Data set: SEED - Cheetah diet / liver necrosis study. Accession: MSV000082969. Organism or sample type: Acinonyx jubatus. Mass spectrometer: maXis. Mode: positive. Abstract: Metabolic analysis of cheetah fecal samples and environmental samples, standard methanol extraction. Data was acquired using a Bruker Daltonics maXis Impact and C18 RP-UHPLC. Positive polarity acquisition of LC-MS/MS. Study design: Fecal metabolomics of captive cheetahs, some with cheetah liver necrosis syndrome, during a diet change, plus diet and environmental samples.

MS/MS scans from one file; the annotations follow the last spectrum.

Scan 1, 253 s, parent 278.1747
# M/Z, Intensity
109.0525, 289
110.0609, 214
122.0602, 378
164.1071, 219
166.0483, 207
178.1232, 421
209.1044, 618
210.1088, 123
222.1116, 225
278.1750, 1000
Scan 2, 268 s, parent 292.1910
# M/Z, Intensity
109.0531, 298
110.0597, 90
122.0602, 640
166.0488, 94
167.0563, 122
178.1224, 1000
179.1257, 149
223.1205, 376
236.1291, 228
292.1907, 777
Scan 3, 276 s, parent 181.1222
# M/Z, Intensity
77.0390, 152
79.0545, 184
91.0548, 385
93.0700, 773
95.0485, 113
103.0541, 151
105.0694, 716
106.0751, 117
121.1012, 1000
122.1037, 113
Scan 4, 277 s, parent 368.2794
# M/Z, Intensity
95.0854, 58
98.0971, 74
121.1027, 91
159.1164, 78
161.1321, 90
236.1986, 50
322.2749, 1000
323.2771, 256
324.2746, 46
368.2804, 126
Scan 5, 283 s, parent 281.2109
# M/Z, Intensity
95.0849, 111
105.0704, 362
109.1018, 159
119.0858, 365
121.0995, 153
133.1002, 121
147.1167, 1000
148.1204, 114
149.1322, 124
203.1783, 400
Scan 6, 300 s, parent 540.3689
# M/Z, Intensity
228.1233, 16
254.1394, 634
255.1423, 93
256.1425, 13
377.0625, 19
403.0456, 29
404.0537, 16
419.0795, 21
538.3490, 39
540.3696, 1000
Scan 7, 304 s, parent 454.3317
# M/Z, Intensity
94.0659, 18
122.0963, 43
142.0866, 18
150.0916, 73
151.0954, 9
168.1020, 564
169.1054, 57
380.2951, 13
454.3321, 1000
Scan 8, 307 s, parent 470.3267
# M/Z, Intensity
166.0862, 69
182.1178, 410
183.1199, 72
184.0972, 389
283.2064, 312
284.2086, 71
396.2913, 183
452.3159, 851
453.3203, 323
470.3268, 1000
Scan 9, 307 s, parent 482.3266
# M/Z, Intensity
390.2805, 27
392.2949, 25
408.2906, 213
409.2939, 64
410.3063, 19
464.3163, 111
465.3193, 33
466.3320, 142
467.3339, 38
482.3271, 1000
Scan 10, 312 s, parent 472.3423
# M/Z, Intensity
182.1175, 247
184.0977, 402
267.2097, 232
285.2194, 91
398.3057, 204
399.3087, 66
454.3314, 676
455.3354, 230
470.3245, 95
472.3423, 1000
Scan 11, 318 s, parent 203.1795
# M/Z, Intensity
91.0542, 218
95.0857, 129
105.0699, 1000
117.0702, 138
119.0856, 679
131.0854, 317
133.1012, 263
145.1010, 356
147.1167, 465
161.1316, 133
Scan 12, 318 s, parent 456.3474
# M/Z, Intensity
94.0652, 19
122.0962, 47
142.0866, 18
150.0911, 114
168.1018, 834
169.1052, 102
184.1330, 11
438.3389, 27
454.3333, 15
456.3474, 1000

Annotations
1 (278.1747): Composition C16H24NO3+; not identified further. Estimated probability 0.92.
Assigned peaks: 109.0525 = C6H7NO+•; 110.0609 = C6H8NO+ (C10H16O2 lost); 122.0602 = C7H8NO+ (C9H16O2 lost); 164.1071 = C10H14NO+ (C6H10O2 lost); 178.1232 = C11H16NO+ (C5H8O2 lost); 209.1044 = C11H15NO3+•; 222.1116 = C12H16NO3+ (C4H8 lost); 278.1750 = C16H24NO3+ (precursor)
2 (292.1910): C17H26NO3+; most likely C17H25NO3 as [M+H]+. No structure assigned.
Assigned peaks: 109.0531 = C6H7NO+•; 110.0597 = C6H8NO+ (C11H18O2 lost); 122.0602 = C7H8NO+ (C10H18O2 lost); 178.1224 = C11H16NO+ (C6H10O2 lost); 223.1205 = C12H17NO3+•; 236.1291 = C13H18NO3+ (C4H8 lost); 292.1907 = C17H26NO3+ (precursor)
3 (181.1222): Composition C11H17O2+; not identified further.
Assigned peaks: 77.0390 = C6H5+ (C5H12O2 lost); 79.0545 = C6H7+ (C5H10O2 lost); 91.0548 = C7H7+ (C4H10O2 lost); 93.0700 = C7H9+ (C4H8O2 lost); 95.0485 = C6H7O+ (C5H10O lost); 103.0541 = C8H7+ (C3H10O2 lost); 105.0694 = C8H9+ (C3H8O2 lost); 121.1012 = C9H13+ (C2H4O2 lost)
4 (368.2794): Composition C21H38NO4+; not identified further.
Assigned peaks: 95.0854 = C7H11+; 98.0971 = C6H12N+; 159.1164 = C12H15+; 161.1321 = C12H17+; 322.2749 = C20H36NO2+ (CH2O2 lost); 368.2804 = C21H38NO4+ (precursor)
5 (281.2109): Composition C17H29O3+; not identified further. Estimated probability 1.00.
Assigned peaks: 95.0849 = C7H11+ (C10H18O3 lost); 105.0704 = C8H9+ (C9H20O3 lost); 109.1018 = C8H13+ (C9H16O3 lost); 119.0858 = C9H11+ (C8H18O3 lost); 147.1167 = C11H15+ (C6H14O3 lost); 149.1322 = C11H17+ (C6H12O3 lost)
6 (540.3689): No confident match or formula.
7 (454.3317): Best ion formula, uncertain: C29H44NO3+. Estimated probability 0.68.
Assigned peaks: 122.0963 = C8H12N+; 150.0916 = C9H12NO+; 168.1020 = C9H14NO2+; 454.3321 = C29H44NO3+ (precursor)
8 (470.3267): Composition C29H44NO4+; not identified further.
Assigned peaks: 166.0862 = C9H12NO2+; 182.1178 = C10H16NO2+; 184.0972 = C9H14NO3+; 283.2064 = C20H27O+ (C9H17NO3 lost); 396.2913 = C26H38NO2+ (C3H6O2 lost); 452.3159 = C29H42NO3+ (H2O lost); 470.3268 = C29H44NO4+ (precursor)
9 (482.3266): Best ion formula, uncertain: C30H44NO4+.
Assigned peaks: 390.2805 = C27H36NO+ (C3H8O3 lost); 392.2949 = C27H38NO+ (C3H6O3 lost); 408.2906 = C27H38NO2+ (C3H6O2 lost); 410.3063 = C27H40NO2+ (C3H4O2 lost); 464.3163 = C30H42NO3+ (H2O lost); 482.3271 = C30H44NO4+ (precursor)
10 (472.3423): Composition C29H46NO4+; not identified further. Estimated probability 0.99.
Assigned peaks: 182.1175 = C10H16NO2+; 184.0977 = C9H14NO3+; 398.3057 = C26H40NO2+ (C3H6O2 lost); 454.3314 = C29H44NO3+ (H2O lost); 472.3423 = C29H46NO4+ (precursor)
11 (203.1795): Composition C15H23+; not identified further.
Assigned peaks: 91.0542 = C7H7+ (C8H16 lost); 95.0857 = C7H11+ (C8H12 lost); 105.0699 = C8H9+ (C7H14 lost); 117.0702 = C9H9+ (C6H14 lost); 119.0856 = C9H11+ (C6H12 lost); 131.0854 = C10H11+ (C5H12 lost); 133.1012 = C10H13+ (C5H10 lost); 145.1010 = C11H13+ (C4H10 lost); 147.1167 = C11H15+ (C4H8 lost); 161.1316 = C12H17+ (C3H6 lost)
12 (456.3474): Best ion formula, uncertain: C29H46NO3+.
Assigned peaks: 122.0962 = C8H12N+; 150.0911 = C9H12NO+; 168.1018 = C9H14NO2+; 456.3474 = C29H46NO3+ (precursor)
